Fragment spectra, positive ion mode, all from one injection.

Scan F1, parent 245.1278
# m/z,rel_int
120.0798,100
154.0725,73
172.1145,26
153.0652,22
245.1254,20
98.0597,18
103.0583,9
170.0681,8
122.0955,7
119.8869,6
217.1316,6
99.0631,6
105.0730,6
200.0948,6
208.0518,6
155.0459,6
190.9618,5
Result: Fragments: 153.0652 C7H9N2O2+, 120.0798 C8H10N+. Ion formula C14H17N2O2+; adduct and structure open. Class: Carboxylic acids and derivatives. (p = 1.00). Retention 185 s.

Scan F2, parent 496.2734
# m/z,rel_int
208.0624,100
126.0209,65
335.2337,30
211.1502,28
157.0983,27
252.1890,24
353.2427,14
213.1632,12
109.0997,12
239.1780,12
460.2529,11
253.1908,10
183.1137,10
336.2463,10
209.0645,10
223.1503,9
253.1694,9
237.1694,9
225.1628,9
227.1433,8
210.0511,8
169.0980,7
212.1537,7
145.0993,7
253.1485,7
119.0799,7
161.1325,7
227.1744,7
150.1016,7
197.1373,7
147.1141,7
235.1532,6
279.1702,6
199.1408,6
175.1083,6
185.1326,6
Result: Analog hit: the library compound | CC(CCC(=O)NCCS(=O)(=O)O)C1C(O)CC2C3C(O)CC4CC(O)CCC4(C)C3CCC21C | [M+H-H2O]+ | delta -2.0157 | -H2. That gives C26H42NO6S+. The link is tentative. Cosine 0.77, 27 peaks. Retention 233 s.

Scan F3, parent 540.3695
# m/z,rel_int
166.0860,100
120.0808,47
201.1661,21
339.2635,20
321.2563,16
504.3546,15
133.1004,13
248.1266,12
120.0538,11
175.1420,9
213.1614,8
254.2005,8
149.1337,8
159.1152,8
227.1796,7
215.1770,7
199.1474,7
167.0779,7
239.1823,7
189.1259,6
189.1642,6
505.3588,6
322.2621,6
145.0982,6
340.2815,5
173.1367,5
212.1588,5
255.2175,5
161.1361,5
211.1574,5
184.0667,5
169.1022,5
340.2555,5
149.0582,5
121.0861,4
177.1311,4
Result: Formula C33H49NO5, ion [M+H]+. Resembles Phenylalanine conjugated chenodeoxycholic acid (CC(CCC(=O)NC(Cc1ccccc1)C(=O)O)C1CCC2C3C(O)CC4CC(O)CCC4(C)C3CCC12C) but not peak for peak; possibly an isomer. (Lipids and lipid-like molecules > Steroids and steroid derivatives). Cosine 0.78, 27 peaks. Retention 346 s.

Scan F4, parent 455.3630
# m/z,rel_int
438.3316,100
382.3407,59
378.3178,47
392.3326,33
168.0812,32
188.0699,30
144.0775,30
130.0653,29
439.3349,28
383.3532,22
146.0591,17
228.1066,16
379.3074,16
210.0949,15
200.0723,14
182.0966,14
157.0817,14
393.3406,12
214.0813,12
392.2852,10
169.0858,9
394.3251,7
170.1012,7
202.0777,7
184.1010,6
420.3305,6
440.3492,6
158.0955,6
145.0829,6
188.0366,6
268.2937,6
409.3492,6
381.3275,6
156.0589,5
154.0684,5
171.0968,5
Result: Likely formula C29H46N2O2 ([M+H]+, ion C29H47N2O2+). (p = 0.94). Retention 405 s.
Ranked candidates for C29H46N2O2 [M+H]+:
- 20% CCCCCCCCCCCCCCCCCC1NC(C(=O)O)Cc2c1[nH]c1ccccc21 (in silico)
- 80% none of these

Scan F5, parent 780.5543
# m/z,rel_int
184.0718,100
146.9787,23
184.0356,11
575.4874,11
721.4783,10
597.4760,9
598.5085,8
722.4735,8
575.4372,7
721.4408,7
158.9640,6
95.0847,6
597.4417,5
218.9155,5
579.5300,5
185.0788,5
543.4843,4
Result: Main product ions: 184.0718 C5H15NO4P+, 184.0356 C4H11NO5P+. Lipid PC 36:5 (C44H78NO8P, [M+H]+); chains and positions are not fixed. (p = 0.98). Retention 488 s.

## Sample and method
Source given for the study: animalia
Instrument: maXis
Preparation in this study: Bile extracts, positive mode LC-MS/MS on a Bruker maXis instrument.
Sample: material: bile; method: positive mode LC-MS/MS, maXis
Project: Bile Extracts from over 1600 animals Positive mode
Tags: Bile Acids, Animals, Bile Salts
